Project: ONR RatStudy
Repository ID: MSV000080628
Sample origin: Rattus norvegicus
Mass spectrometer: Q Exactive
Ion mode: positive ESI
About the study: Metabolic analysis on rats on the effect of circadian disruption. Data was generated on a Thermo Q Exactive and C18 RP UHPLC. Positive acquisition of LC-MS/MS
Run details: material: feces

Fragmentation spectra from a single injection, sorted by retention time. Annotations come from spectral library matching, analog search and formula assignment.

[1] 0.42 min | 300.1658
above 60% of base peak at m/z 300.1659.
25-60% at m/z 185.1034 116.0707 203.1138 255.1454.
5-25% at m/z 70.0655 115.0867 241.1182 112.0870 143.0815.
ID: C12H22N5O4+; most likely C12H21N5O4 as [M+H]+. No structure assigned.
Assigned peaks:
  70.0655 C4H8N+
  112.0870 C5H10N3+
  115.0867 C5H11N2O+
  116.0707 C5H10NO2+
  143.0815 C6H11N2O2+
  185.1034 C7H13N4O2+
  203.1138 C7H15N4O3+ (loss of C5H7NO)
  241.1182 C11H17N2O4+ (loss of CH5N3)
  255.1454 C11H19N4O3+ (loss of CH3NO)
  300.1659 C12H22N5O4+ (precursor)
Chance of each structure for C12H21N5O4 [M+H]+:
  15% N=C(N)NCCCC(NC=O)C(=O)N1CCCC1C(=O)O (in silico)
  85% something else

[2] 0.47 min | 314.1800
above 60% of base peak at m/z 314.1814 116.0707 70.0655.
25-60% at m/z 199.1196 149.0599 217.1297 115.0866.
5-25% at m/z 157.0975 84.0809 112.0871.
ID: C13H24N5O4+; most likely C13H23N5O4 as [M+H]+. No structure assigned. Likely class: Polypeptides.
Assigned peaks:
  70.0655 C4H8N+
  84.0809 C5H10N+
  112.0871 C5H10N3+
  115.0866 C5H11N2O+
  116.0707 C5H10NO2+
  149.0599 C9H9O2+
  157.0975 C7H13N2O2+
  199.1196 C8H15N4O2+
  217.1297 C8H17N4O3+ (loss of C5H7NO)
  314.1814 C13H24N5O4+ (precursor)
Chance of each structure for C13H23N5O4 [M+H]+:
  15% CC(=O)NC(CCCNC(=N)N)C(=O)N1CCCC1C(=O)O (in silico)
  85% something else

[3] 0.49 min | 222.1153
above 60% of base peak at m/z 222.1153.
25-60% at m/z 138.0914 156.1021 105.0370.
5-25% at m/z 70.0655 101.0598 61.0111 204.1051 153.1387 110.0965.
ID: C9H20NO3S+; most likely C9H19NO3S as [M+H]+. No structure assigned.
Assigned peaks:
  61.0111 C2H5S+
  70.0655 C4H8N+
  101.0598 C5H9O2+
  105.0370 C4H9OS+
  110.0965 C7H12N+
  138.0914 C8H12NO+ (loss of CH8O2S)
  156.1021 C8H14NO2+ (loss of CH6OS)
  204.1051 C9H18NO2S+ (loss of H2O)
  222.1153 C9H20NO3S+ (precursor)

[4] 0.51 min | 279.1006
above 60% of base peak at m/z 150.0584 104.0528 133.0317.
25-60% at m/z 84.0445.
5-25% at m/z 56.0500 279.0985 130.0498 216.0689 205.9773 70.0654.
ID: Putatively gamma-Glutamylmethionine (C10H18N2O5S, [M+H]+): C(N)(CCC(=O)NC(CCSC)C(=O)O)C(=O)O. Class: Organic acids and derivatives / Carboxylic acids and derivatives.
Assigned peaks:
  56.0500 C3H6N+
  84.0445 C4H6NO+
  104.0528 C4H10NS+
  130.0498 C5H8NO3+ (piece *C(=O)CCC(N)C(=O)O)
  133.0317 C5H9O2S+ (piece *C(CCSC)C(=O)O)
  150.0584 C5H12NO2S+ (piece *NC(CCSC)C(=O)O)
  216.0689 C9H14NO3S+ (loss of CH5NO2)
  279.0985 C10H19N2O5S+ (precursor)

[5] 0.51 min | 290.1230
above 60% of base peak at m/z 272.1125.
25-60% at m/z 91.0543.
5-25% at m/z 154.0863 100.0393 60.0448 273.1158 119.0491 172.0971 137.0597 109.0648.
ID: C12H20NO7+; most likely C12H19NO7 as [M+H]+. No structure assigned.
Assigned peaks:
  60.0448 C2H6NO+
  91.0543 C7H7+
  100.0393 C4H6NO2+
  109.0648 C7H9O+
  119.0491 C8H7O+
  137.0597 C8H9O2+
  154.0863 C8H12NO2+
  172.0971 C8H14NO3+
  272.1125 C12H18NO6+ (loss of H2O)

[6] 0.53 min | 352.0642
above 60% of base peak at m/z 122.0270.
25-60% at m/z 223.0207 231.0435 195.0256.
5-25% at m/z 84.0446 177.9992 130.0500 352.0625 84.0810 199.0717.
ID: Composition C11H18N3O6S2+; not identified further. Likely class: Carboxylic acids and derivatives.
Assigned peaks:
  84.0446 C4H6NO+
  84.0810 C5H10N+
  122.0270 C3H8NO2S+
  130.0500 C5H8NO3+
  177.9992 C5H8NO2S2+
  195.0256 C5H11N2O2S2+
  199.0717 C8H11N2O4+
  223.0207 C6H11N2O3S2+
  231.0435 C8H11N2O4S+
  352.0625 C11H18N3O6S2+ (precursor)
Chance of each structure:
  19% NC(CCC(=O)NC(CSSCC(N)C(=O)O)C(=O)O)C(=O)O as [M+H-H2O]+
  8% NC(CCC(=O)NC1CSSCC(C(=O)O)NC1=O)C(=O)O as [M+H]+
  73% something else

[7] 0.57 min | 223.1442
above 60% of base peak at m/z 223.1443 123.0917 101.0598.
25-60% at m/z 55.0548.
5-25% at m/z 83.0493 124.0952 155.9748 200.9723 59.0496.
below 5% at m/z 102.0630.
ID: Composition C12H19N2O2+; not identified further.
Assigned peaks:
  55.0548 C4H7+
  59.0496 C3H7O+
  83.0493 C5H7O+
  101.0598 C5H9O2+
  123.0917 C7H11N2+
  223.1443 C12H19N2O2+ (precursor)

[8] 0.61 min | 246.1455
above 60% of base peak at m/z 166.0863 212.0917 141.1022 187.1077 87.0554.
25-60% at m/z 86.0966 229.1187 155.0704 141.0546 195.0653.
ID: C10H20N3O4+; most likely C10H19N3O4 as [M+H]+. No structure assigned. Likely class: Carboxylic acids and derivatives.
Assigned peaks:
  86.0966 C5H12N+
  87.0554 C3H7N2O+
  141.0546 C7H9O3+
  141.1022 C7H13N2O+
  155.0704 C8H11O3+ (loss of C2H9N3O)
  166.0863 C9H12NO2+ (loss of CH8N2O2)
  187.1077 C8H15N2O3+ (loss of C2H5NO)
  229.1187 C10H17N2O4+ (loss of NH3)
Chance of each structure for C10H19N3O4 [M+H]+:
  11% Asparaginyl-Isoleucine, CCC(C)C(NC(=O)C(N)CC(N)=O)C(=O)O
  5% Asn-Leu, CC(C)CC(NC(=O)C(N)CC(N)=O)C(=O)O
  84% something else

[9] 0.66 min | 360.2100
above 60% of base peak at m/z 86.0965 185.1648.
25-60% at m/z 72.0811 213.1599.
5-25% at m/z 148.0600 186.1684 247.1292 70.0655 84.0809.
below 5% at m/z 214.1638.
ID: C16H30N3O6+; most likely C16H29N3O6 as [M+H]+. No structure assigned. Likely class: Polypeptides.
Assigned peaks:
  70.0655 C4H8N+
  72.0811 C4H10N+
  84.0809 C5H10N+
  86.0965 C5H12N+
  148.0600 C5H10NO4+
  185.1648 C10H21N2O+
  213.1599 C11H21N2O2+
  247.1292 C10H19N2O5+
Chance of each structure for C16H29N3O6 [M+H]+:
  48% Ile-Val-Glu, CCC(C)C(N)C(=O)NC(C(=O)NC(CCC(=O)O)C(=O)O)C(C)C
  6% Leu-Val-Glu, CC(C)CC(N)C(=O)NC(C(=O)NC(CCC(=O)O)C(=O)O)C(C)C
  4% Val-Ile-Glu, CCC(C)C(NC(=O)C(N)C(C)C)C(=O)NC(CCC(=O)O)C(=O)O
  42% something else

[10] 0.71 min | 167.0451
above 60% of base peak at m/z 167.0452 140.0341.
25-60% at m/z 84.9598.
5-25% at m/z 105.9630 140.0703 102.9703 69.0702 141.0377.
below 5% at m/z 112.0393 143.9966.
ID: C7H7N2O3+; most likely C7H6N2O3 as [M+H]+. No structure assigned. Likely class: Pyridines and derivatives.
Assigned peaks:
  140.0341 C6H6NO3+ (loss of HCN)
  167.0452 C7H7N2O3+ (precursor)
Chance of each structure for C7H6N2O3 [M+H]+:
  12% 6-carbamoylpyridine-2-carboxylic acid, NC(=O)c1cccc(C(=O)O)n1
  8% 2-carbamoylpyridine-4-carboxylic acid, NC(=O)c1cc(C(=O)O)ccn1
  80% something else

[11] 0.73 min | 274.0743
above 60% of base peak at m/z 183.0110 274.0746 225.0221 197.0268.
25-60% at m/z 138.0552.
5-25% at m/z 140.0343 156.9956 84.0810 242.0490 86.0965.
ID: Formula C11H15NO5S ([M+H]+), rings plus double bonds: 5. No structure assigned.
Assigned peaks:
  84.0810 C5H10N+
  86.0965 C5H12N+
  138.0552 C7H8NO2+
  140.0343 C6H6NO3+
  156.9956 C6H5O3S+
  183.0110 C8H7O3S+ (loss of C3H9NO2)
  197.0268 C9H9O3S+ (loss of C2H7NO2)
  225.0221 C10H9O4S+ (loss of CH7NO)
  242.0490 C10H12NO4S+ (loss of CH4O)
  274.0746 C11H16NO5S+ (precursor)

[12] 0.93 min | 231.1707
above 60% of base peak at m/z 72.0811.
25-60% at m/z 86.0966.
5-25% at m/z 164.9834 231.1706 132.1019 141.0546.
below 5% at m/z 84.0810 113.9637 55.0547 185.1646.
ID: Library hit: ValylIsoleucine; C11H22N2O3; [M+H]+; CCC(C)C(NC(=O)C(N)C(C)C)C(=O)O. A positional isomer or stereoisomer could give the same spectrum. (Carboxylic acids and derivatives).
Assigned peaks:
  55.0547 C4H7+
  72.0811 C4H10N+
  84.0810 C5H10N+
  86.0966 C5H12N+
  132.1019 C6H14NO2+ (loss of C5H9NO)
  185.1646 C10H21N2O+ (loss of CH2O2)
  231.1706 C11H23N2O3+ (precursor)

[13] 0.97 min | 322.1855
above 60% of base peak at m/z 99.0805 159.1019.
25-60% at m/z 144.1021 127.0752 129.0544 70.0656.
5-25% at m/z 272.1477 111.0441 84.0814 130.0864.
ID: Precursor ion composition C14H28NO7+; no structure assigned.
Assigned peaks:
  70.0656 C4H8N+
  84.0814 C5H10N+
  99.0805 C6H11O+
  111.0441 C6H7O2+
  127.0752 C7H11O2+
  129.0544 C6H9O3+
  130.0864 C6H12NO2+
  144.1021 C7H14NO2+
  159.1019 C8H15O3+
  272.1477 C13H22NO5+ (loss of CH6O2)

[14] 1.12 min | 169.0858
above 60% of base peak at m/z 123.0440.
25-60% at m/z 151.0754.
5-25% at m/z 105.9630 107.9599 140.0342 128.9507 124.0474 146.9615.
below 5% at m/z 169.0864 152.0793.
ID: C9H13O3+; most likely C9H12O3 as [M+H]+. No structure assigned.
Assigned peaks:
  123.0440 C7H7O2+ (loss of C2H6O)
  151.0754 C9H11O2+ (loss of H2O)
  169.0864 C9H13O3+ (precursor)

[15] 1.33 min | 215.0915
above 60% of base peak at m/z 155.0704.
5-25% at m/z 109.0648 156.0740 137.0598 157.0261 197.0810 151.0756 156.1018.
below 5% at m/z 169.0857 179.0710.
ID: C10H15O5+; most likely C10H14O5 as [M+H]+. No structure assigned.
Assigned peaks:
  109.0648 C7H9O+
  137.0598 C8H9O2+ (loss of C2H6O3)
  151.0756 C9H11O2+ (loss of CH2O2 + H2O)
  155.0704 C8H11O3+ (loss of C2H4O2)
  169.0857 C9H13O3+ (loss of CH2O2)
  179.0710 C10H11O3+ (loss of 2 H2O)
  197.0810 C10H13O4+ (loss of H2O)

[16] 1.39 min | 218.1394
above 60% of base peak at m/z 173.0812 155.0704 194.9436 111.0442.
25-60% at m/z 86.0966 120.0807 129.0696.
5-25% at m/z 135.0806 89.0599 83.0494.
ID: Composition C10H20NO4+; not identified further.
Assigned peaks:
  83.0494 C5H7O+
  86.0966 C5H12N+
  89.0599 C4H9O2+
  111.0442 C6H7O2+
  120.0807 C8H10N+ (loss of C2H10O4)
  129.0696 C10H9+ (loss of H11NO4)
  135.0806 C9H11O+ (loss of CH9NO3)
  155.0704 C8H11O3+ (loss of C2H9NO)
  173.0812 C8H13O4+ (loss of C2H7N)

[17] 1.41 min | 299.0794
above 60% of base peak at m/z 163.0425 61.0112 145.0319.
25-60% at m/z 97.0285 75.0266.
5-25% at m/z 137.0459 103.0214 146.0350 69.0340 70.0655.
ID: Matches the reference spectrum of 5'-Methylthioinosine. Formula C11H14N4O4S, ion [M+H]+, structure CSCC1OC(n2cnc3c(=O)nc[nH]c32)C(O)C1O. (5-deoxyribonucleosides).
Assigned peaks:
  61.0112 C2H5S+
  69.0340 C4H5O+
  75.0266 C3H7S+
  97.0285 C5H5O2+
  103.0214 C4H7OS+
  137.0459 C5H5N4O+ (piece *n1cnc2c(=O)nc[nH]c21)
  145.0319 C6H9O2S+
  163.0425 C6H11O3S+ (piece *C1OC(CSC)C(O)C1O)

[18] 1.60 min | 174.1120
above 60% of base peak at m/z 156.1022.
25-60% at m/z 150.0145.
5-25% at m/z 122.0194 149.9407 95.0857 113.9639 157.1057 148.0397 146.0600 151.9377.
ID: Composition C8H16NO3+; not identified further.
Assigned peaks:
  95.0857 C7H11+ (loss of CH5NO3)
  156.1022 C8H14NO2+ (loss of H2O)

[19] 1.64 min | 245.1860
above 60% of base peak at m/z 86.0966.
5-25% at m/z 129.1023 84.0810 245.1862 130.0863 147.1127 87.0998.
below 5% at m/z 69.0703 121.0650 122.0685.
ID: Tentative: Leucylleucine (C12H24N2O3, [M+H]+), CC(C)CC(N)C(=O)NC(CC(C)C)C(=O)O, or a close isomer. Alternative with the same formula: H-Leu-Ile-OH (CCC(C)C(NC(=O)C(N)CC(C)C)C(=O)O). Class: Organic acids and derivatives / Carboxylic acids and derivatives.
Assigned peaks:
  84.0810 C5H10N+
  86.0966 C5H12N+
  129.1023 C6H13N2O+
  245.1862 C12H25N2O3+ (precursor)

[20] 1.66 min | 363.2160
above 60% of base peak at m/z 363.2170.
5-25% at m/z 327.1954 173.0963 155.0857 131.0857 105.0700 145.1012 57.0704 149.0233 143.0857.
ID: Composition C21H31O5+; not identified further. Likely class: Steroids and steroid derivatives.
Assigned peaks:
  57.0704 C4H9+
  105.0700 C8H9+
  131.0857 C10H11+
  143.0857 C11H11+
  145.1012 C11H13+
  149.0233 C8H5O3+
  155.0857 C12H11+
  173.0963 C12H13O+
  327.1954 C21H27O3+ (loss of 2 H2O)
  363.2170 C21H31O5+ (precursor)

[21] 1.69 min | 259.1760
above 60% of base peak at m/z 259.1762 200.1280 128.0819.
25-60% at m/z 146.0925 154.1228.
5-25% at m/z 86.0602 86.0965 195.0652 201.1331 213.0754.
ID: C11H23N4O3+; most likely C11H22N4O3 as [M+H]+. No structure assigned. Likely class: Carboxylic acids and derivatives.
Assigned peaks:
  86.0602 C4H8NO+
  86.0965 C5H12N+
  128.0819 C5H10N3O+
  146.0925 C5H12N3O2+
  154.1228 C9H16NO+
  200.1280 C10H18NO3+ (loss of CH5N3)
  259.1762 C11H23N4O3+ (precursor)

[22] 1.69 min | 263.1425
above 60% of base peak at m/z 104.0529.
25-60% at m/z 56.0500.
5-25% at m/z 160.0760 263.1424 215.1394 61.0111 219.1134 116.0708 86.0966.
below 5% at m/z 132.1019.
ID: C11H23N2O3S+; most likely C11H22N2O3S as [M+H]+. No structure assigned. Likely class: Carboxylic acids and derivatives.
Assigned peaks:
  56.0500 C3H6N+
  61.0111 C2H5S+
  86.0966 C5H12N+
  104.0529 C4H10NS+
  116.0708 C5H10NO2+
  132.1019 C6H14NO2+
  215.1394 C10H19N2O3+ (loss of CH4S)
  263.1424 C11H23N2O3S+ (precursor)
Chance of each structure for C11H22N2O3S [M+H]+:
  30% methionylisoleucine, CCC(C)C(NC(=O)C(N)CCSC)C(=O)O
  17% Met-Leu, CSCCC(N)C(=O)NC(CC(C)C)C(=O)O
  53% something else

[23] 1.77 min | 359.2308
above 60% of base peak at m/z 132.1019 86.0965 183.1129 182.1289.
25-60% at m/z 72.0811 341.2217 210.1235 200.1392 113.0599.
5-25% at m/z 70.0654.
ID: C16H31N4O5+; most likely C16H30N4O5 as [M+H]+. No structure assigned.
Assigned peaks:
  70.0654 C4H8N+
  72.0811 C4H10N+
  86.0965 C5H12N+
  113.0599 C6H9O2+
  132.1019 C6H14NO2+
  182.1289 C9H16N3O+
  183.1129 C9H15N2O2+
  200.1392 C9H18N3O2+
  210.1235 C10H16N3O2+
Chance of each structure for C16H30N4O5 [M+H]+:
  16% Gln-Val-Leu, CC(C)CC(NC(=O)C(NC(=O)C(N)CCC(N)=O)C(C)C)C(=O)O
  84% something else

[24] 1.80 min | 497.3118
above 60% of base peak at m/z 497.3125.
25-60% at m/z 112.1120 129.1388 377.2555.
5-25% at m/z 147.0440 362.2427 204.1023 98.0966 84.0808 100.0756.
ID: C28H41N4O4+; most likely C28H40N4O4 as [M+H]+. No structure assigned.
Assigned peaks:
  84.0808 C5H10N+
  98.0966 C6H12N+
  100.0756 C5H10NO+
  112.1120 C7H14N+
  129.1388 C7H17N2+
  147.0440 C9H7O2+
  204.1023 C12H14NO2+
  362.2427 C20H32N3O3+
  377.2555 C20H33N4O3+
  497.3125 C28H41N4O4+ (precursor)
Chance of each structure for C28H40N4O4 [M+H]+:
  20% O=C1CC(c2ccc(O)cc2)NCCCNCCCCN(C(=O)CCc2ccc(O)cc2)CCCN1 (in silico)
  80% something else

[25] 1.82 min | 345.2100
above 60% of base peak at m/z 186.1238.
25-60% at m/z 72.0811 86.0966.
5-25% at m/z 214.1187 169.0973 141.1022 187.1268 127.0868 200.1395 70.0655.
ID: C15H29N4O5+; most likely C15H28N4O5 as [M+H]+. No structure assigned.
Assigned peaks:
  70.0655 C4H8N+
  72.0811 C4H10N+
  86.0966 C5H12N+
  127.0868 C6H11N2O+
  141.1022 C7H13N2O+
  169.0973 C8H13N2O2+
  186.1238 C8H16N3O2+
  200.1395 C9H18N3O2+
  214.1187 C9H16N3O3+
Chance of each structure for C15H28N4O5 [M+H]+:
  11% Asn-Val-Ile, CCC(C)C(NC(=O)C(NC(=O)C(N)CC(N)=O)C(C)C)C(=O)O
  5% Asn-Val-Leu, CC(C)CC(NC(=O)C(NC(=O)C(N)CC(N)=O)C(C)C)C(=O)O
  84% something else

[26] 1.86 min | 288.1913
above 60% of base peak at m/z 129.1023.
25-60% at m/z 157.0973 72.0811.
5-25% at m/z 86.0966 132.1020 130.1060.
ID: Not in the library, but it fragments like ValylIsoleucine (CCC(C)C(NC(=O)C(N)C(C)C)C(=O)O) offset by +57.0215 = +C2H3NO. 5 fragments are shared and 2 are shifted. So [M+H]+ of C13H25N3O4. The scaffold is a hypothesis.
Assigned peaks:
  72.0811 C4H10N+
  86.0966 C5H12N+
  129.1023 C6H13N2O+
  132.1020 C6H14NO2+

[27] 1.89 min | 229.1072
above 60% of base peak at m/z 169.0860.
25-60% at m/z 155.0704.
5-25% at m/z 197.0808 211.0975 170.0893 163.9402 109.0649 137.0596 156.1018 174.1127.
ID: C11H17O5+; most likely C11H16O5 as [M+H]+. No structure assigned.
Assigned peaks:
  109.0649 C7H9O+
  137.0596 C8H9O2+ (loss of C3H8O3)
  155.0704 C8H11O3+ (loss of C3H6O2)
  169.0860 C9H13O3+ (loss of C2H4O2)
  197.0808 C10H13O4+ (loss of CH4O)
  211.0975 C11H15O4+ (loss of H2O)

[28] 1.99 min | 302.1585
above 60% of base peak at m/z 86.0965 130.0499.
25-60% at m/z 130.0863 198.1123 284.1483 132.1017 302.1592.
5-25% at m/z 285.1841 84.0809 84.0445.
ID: C14H24NO6+; most likely C14H23NO6 as [M+H]+. No structure assigned.
Assigned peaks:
  84.0445 C4H6NO+
  84.0809 C5H10N+
  86.0965 C5H12N+
  130.0499 C5H8NO3+
  130.0863 C6H12NO2+
  132.1017 C6H14NO2+
  198.1123 C10H16NO3+
  284.1483 C14H22NO5+ (loss of H2O)
  302.1592 C14H24NO6+ (precursor)

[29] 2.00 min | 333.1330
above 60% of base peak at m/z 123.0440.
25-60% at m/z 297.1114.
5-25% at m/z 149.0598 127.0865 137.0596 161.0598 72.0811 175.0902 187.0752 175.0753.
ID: C18H21O6+; most likely C18H20O6 as [M+H]+. No structure assigned.
Assigned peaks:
  123.0440 C7H7O2+
  137.0596 C8H9O2+
  149.0598 C9H9O2+
  161.0598 C10H9O2+
  175.0753 C11H11O2+
  187.0752 C12H11O2+
  297.1114 C18H17O4+ (loss of 2 H2O)

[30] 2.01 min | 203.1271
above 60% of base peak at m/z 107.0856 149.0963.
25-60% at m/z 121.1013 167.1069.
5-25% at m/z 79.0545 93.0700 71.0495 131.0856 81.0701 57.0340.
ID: C10H19O4+; most likely C10H18O4 as [M+H]+. No structure assigned.
Assigned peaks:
  57.0340 C3H5O+
  71.0495 C4H7O+
  79.0545 C6H7+
  81.0701 C6H9+
  93.0700 C7H9+
  107.0856 C8H11+ (loss of C2H8O4)
  131.0856 C10H11+ (loss of H8O4)
  149.0963 C10H13O+ (loss of 3 H2O)
  167.1069 C10H15O2+ (loss of 2 H2O)

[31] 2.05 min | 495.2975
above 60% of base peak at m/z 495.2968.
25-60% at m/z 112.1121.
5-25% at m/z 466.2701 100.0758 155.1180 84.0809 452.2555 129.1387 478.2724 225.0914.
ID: C28H39N4O4+; most likely C28H38N4O4 as [M+H]+. No structure assigned. Likely class: Macrolactams.
Assigned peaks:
  84.0809 C5H10N+
  100.0758 C5H10NO+
  112.1121 C7H14N+
  129.1387 C7H17N2+
  155.1180 C8H15N2O+
  225.0914 C15H13O2+
  452.2555 C26H34N3O4+ (loss of C2H5N)
  466.2701 C27H36N3O4+ (loss of CH3N)
  478.2724 C28H36N3O4+ (loss of NH3)
  495.2968 C28H39N4O4+ (precursor)
Chance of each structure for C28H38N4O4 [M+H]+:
  18% O=C1CC2NCCCNCCCCN(CCCN1)C(=O)CCc1ccc(O)c(c1)Oc1ccc2cc1 (in silico)
  82% something else

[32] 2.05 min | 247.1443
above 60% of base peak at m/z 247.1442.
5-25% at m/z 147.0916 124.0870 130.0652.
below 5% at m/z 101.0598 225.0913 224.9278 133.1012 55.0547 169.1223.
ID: Composition C14H19N2O2+; not identified further.
Assigned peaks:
  55.0547 C4H7+
  101.0598 C5H9O2+
  130.0652 C9H8N+
  133.1012 C10H13+
  147.0916 C9H11N2+
  169.1223 C10H17O2+ (loss of C4H2N2)
  247.1442 C14H19N2O2+ (precursor)

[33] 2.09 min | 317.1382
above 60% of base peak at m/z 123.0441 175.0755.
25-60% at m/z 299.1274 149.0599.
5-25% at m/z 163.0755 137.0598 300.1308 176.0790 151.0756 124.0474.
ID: Composition C18H21O5+; not identified further.
Assigned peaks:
  123.0441 C7H7O2+
  137.0598 C8H9O2+
  149.0599 C9H9O2+
  151.0756 C9H11O2+
  163.0755 C10H11O2+
  175.0755 C11H11O2+
  299.1274 C18H19O4+ (loss of H2O)

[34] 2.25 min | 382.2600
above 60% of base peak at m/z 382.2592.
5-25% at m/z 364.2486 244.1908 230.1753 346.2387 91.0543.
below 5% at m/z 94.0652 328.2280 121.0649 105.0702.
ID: C21H36NO5+; most likely C21H35NO5 as [M+H]+. No structure assigned.
Assigned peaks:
  91.0543 C7H7+
  94.0652 C6H8N+
  105.0702 C8H9+
  121.0649 C8H9O+
  230.1753 C12H24NO3+
  244.1908 C13H26NO3+
  328.2280 C21H30NO2+ (loss of 3 H2O)
  346.2387 C21H32NO3+ (loss of 2 H2O)
  364.2486 C21H34NO4+ (loss of H2O)
  382.2592 C21H36NO5+ (precursor)

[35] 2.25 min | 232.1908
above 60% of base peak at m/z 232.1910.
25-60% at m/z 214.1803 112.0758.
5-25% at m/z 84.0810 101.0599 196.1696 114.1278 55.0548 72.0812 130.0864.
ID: C12H26NO3+; most likely C12H25NO3 as [M+H]+. No structure assigned.
Assigned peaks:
  55.0548 C4H7+
  72.0812 C4H10N+
  84.0810 C5H10N+
  101.0599 C5H9O2+
  112.0758 C6H10NO+
  114.1278 C7H16N+
  130.0864 C6H12NO2+
  196.1696 C12H22NO+ (loss of 2 H2O)
  214.1803 C12H24NO2+ (loss of H2O)
  232.1910 C12H26NO3+ (precursor)

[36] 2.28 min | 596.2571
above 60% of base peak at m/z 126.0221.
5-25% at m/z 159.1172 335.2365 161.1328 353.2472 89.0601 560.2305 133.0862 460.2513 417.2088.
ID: C26H46NO10S2+; most likely C26H45NO10S2 as [M+H]+. No structure assigned. Likely class: Steroids and steroid derivatives.
Assigned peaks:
  89.0601 C4H9O2+
  126.0221 C2H8NO3S+
  133.0862 C6H13O3+
  159.1172 C12H15+
  161.1328 C12H17+
  335.2365 C24H31O+
  353.2472 C24H33O2+
  417.2088 C24H33O4S+
  460.2513 C22H38NO9+

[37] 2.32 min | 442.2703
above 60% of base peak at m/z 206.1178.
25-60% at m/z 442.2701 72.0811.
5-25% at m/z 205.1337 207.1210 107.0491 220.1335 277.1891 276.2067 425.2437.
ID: C25H36N3O4+; most likely C25H35N3O4 as [M+H]+. No structure assigned. Likely class: Phenols.
Assigned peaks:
  72.0811 C4H10N+
  107.0491 C7H7O+
  205.1337 C12H17N2O+
  206.1178 C12H16NO2+
  220.1335 C13H18NO2+
  276.2067 C16H26N3O+
  425.2437 C25H33N2O4+ (loss of NH3)
  442.2701 C25H36N3O4+ (precursor)
Chance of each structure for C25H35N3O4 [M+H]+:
  17% NCCCCN(CCCNC(=O)CCc1ccc(O)cc1)C(=O)CCc1ccc(O)cc1 (in silico)
  3% O=C(CCc1ccc(O)cc1)NCCCCNCCCNC(=O)CCc1ccc(O)cc1 (in silico)
  80% something else

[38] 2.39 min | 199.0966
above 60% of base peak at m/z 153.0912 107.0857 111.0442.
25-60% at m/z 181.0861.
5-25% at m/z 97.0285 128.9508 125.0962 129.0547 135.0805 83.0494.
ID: Composition C10H15O4+; not identified further.
Assigned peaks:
  83.0494 C5H7O+
  97.0285 C5H5O2+
  107.0857 C8H11+ (loss of C2H4O4)
  111.0442 C6H7O2+ (loss of C4H8O2)
  125.0962 C8H13O+ (loss of C2H2O3)
  129.0547 C6H9O3+ (loss of C4H6O)
  135.0805 C9H11O+ (loss of CH2O2 + H2O)
  153.0912 C9H13O2+ (loss of CH2O2)
  181.0861 C10H13O3+ (loss of H2O)
